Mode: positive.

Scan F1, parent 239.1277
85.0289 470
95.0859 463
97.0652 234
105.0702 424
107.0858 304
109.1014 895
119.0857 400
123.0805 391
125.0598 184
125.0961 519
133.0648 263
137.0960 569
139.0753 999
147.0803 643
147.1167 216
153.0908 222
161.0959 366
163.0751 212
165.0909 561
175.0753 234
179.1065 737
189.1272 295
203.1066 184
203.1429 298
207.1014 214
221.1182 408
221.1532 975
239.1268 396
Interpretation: Ion formula C13H19O4+; adduct and structure open. Eluted at 6.2 min.
Fragment ions: 85.0289 C4H5O2+; 95.0859 C7H11+; 97.0652 C6H9O+; 105.0702 C8H9+; 107.0858 C8H11+; 109.1014 C8H13+; 119.0857 C9H11+; 125.0598 C7H9O2+; 125.0961 C8H13O+; 133.0648 C9H9O+; 137.0960 C9H13O+; 139.0753 C8H11O2+; 147.0803 C10H11O+; 147.1167 C11H15+; 153.0908 C9H13O2+; 161.0959 C11H13O+; 163.0751 C10H11O2+; 165.0909 C10H13O2+; 175.0753 C11H11O2+; 179.1065 C11H15O2+; 203.1066 C13H15O2+; 207.1014 C12H15O3+; 221.1182 C13H17O3+; 239.1268 C13H19O4+ precursor

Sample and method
Source given for the study: environmental samples
MS platform: Q Exactive
Extract: PPL solid-phase extraction
Material: seawater dissolved organic matter
Title: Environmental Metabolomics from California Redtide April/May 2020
